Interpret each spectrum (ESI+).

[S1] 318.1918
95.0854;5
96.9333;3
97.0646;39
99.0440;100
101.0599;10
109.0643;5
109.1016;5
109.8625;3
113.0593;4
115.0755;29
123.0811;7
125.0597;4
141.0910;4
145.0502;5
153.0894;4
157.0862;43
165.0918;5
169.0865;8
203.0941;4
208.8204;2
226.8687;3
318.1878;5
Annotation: C15H28NO6+; most likely C15H24O6 as [M+NH4]+. No structure assigned. RT 306 s.
Peak assignments: 318.1878 C15H28NO6+ precursor; 169.0865 C9H13O3+; 165.0918 C10H13O2+; 157.0862 C8H13O3+; 145.0502 C6H9O4+; 141.0910 C8H13O2+; 125.0597 C7H9O2+; 123.0811 C8H11O+; 115.0755 C6H11O2+; 109.1016 C8H13+; 109.0643 C7H9O+; 101.0599 C5H9O2+; 99.0440 C5H7O2+; 97.0646 C6H9O+; 95.0854 C7H11+

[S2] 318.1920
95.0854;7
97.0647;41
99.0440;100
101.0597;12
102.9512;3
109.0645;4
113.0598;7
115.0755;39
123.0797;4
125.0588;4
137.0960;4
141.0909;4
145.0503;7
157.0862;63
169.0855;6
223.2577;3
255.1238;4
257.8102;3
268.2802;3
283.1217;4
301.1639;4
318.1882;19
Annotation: C15H28NO6+; most likely C15H24O6 as [M+NH4]+. No structure assigned. RT 293 s.
Peak assignments: 318.1882 C15H28NO6+ precursor; 255.1238 C13H19O5+ (loss of C2H9NO); 169.0855 C9H13O3+; 157.0862 C8H13O3+; 145.0503 C6H9O4+; 123.0797 C8H11O+; 115.0755 C6H11O2+; 113.0598 C6H9O2+; 109.0645 C7H9O+; 101.0597 C5H9O2+; 99.0440 C5H7O2+; 97.0647 C6H9O+; 95.0854 C7H11+

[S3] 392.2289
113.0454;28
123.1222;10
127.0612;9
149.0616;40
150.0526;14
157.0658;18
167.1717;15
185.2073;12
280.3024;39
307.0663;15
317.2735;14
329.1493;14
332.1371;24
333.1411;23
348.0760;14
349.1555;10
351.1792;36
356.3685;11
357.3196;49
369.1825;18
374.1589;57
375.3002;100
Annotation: No confident match or formula. RT 259 s.

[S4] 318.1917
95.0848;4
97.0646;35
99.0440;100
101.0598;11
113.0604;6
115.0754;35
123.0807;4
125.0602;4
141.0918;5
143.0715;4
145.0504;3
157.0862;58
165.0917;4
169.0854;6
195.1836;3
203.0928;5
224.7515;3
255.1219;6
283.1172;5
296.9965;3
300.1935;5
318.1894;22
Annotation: C15H28NO6+; most likely C15H24O6 as [M+NH4]+. No structure assigned. RT 269 s.
Peak assignments: 318.1894 C15H28NO6+ precursor; 255.1219 C13H19O5+ (loss of C2H9NO); 203.0928 C9H15O5+; 169.0854 C9H13O3+; 157.0862 C8H13O3+; 141.0918 C8H13O2+; 125.0602 C7H9O2+; 115.0754 C6H11O2+; 113.0604 C6H9O2+; 101.0598 C5H9O2+; 99.0440 C5H7O2+; 97.0646 C6H9O+

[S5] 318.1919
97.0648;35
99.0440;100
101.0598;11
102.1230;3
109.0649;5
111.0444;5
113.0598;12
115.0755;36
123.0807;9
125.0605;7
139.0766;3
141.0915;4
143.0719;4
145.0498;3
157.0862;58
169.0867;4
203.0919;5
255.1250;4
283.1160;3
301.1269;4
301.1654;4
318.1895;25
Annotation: C15H28NO6+; most likely C15H24O6 as [M+NH4]+. No structure assigned. RT 257 s.
Peak assignments: 318.1895 C15H28NO6+ precursor; 301.1654 C15H25O6+ (loss of NH3); 203.0919 C9H15O5+; 169.0867 C9H13O3+; 157.0862 C8H13O3+; 141.0915 C8H13O2+; 125.0605 C7H9O2+; 123.0807 C8H11O+; 115.0755 C6H11O2+; 113.0598 C6H9O2+; 111.0444 C6H7O2+; 109.0649 C7H9O+; 101.0598 C5H9O2+; 99.0440 C5H7O2+; 97.0648 C6H9O+

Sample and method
Instrument: LTQ Velos ETD
Method: lipidomics LC-MS/MS positive mode
Run type: blank
Title: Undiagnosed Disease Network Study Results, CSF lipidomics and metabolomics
